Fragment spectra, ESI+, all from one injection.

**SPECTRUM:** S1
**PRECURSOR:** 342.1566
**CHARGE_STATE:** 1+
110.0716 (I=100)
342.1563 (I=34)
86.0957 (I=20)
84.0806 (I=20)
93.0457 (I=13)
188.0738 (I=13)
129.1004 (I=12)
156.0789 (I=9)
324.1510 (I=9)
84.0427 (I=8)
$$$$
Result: Fragments: 110.0716 C5H8N3+, 86.0957 C5H12N+, 84.0806 C5H10N+. The ion is C17H20N5O3+. It comes off at 0.9 min.

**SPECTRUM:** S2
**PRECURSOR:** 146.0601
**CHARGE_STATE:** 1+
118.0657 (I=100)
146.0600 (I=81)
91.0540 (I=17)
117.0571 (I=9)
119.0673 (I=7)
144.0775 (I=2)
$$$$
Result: The ion is C9H8NO+. It comes off at 1.3 min.

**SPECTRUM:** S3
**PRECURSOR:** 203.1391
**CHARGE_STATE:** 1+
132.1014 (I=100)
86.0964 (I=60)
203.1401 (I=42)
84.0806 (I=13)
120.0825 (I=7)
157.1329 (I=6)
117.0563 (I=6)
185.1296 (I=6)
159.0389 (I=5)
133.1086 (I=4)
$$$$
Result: Likely formula C9H18N2O3 ([M+H]+, ion C9H19N2O3+). It comes off at 0.8 min.
Candidates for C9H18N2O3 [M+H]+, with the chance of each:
Ala-Leu, CC(C)CC(NC(=O)C(C)N)C(=O)O 0.35
Ala-Ile, CCC(C)C(NC(=O)C(C)N)C(=O)O 0.20
other 0.45

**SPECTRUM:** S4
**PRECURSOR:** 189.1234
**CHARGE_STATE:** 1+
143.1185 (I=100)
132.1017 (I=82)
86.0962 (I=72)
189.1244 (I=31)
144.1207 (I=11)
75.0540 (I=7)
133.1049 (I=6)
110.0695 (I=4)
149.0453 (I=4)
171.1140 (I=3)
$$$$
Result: Likely formula C8H16N2O3 ([M+H]+, ion C8H17N2O3+). It comes off at 0.8 min.
Candidates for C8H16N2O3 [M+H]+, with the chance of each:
Gly-Ile, CCC(C)C(NC(=O)CN)C(=O)O 0.17
other 0.83

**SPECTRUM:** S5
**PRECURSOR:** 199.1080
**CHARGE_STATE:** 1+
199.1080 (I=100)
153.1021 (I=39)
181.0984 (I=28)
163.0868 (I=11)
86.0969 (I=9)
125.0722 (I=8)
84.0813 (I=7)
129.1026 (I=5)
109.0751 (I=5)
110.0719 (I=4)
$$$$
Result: The ion is C9H15N2O3+. It comes off at 0.6 min.

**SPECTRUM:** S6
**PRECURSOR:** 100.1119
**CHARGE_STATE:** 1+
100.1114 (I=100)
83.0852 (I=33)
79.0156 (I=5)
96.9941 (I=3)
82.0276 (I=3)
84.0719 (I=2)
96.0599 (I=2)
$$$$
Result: The ion is C6H14N+. It comes off at 0.6 min.

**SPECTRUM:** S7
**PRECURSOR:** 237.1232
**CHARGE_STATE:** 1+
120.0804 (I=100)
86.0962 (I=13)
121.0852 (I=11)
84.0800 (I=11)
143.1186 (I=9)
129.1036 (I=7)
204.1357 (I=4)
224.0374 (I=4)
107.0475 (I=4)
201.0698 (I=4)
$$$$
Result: Peaks explained: 120.0804 C8H10N+, 86.0962 C5H12N+, 84.0800 C5H10N+. Likely formula C12H16N2O3 ([M+H]+, ion C12H17N2O3+). It comes off at 1.1 min.

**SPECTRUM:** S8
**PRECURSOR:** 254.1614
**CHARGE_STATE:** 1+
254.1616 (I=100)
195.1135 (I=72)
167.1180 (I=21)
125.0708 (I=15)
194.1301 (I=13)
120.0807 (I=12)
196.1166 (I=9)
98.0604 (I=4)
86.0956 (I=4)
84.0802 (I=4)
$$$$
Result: The ion is C11H20N5O2+. Likely class: Carboxylic acids and derivatives. It comes off at 0.5 min.

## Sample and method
Organism or sample type: Paraeggerthella hongkongensis
Mass spectrometer: maXis
Preparation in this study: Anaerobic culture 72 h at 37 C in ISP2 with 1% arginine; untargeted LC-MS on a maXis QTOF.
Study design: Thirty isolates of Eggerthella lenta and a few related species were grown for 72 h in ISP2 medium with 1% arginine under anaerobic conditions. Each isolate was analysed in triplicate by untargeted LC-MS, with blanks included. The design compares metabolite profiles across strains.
Run details: setting: anaerobic, 37 C; method: maXis; time: 72 h; strain: RC22A; medium: ISP2 with 1% arginine
Title: UCSF E lenta cultures of 30 isolates
MassIVE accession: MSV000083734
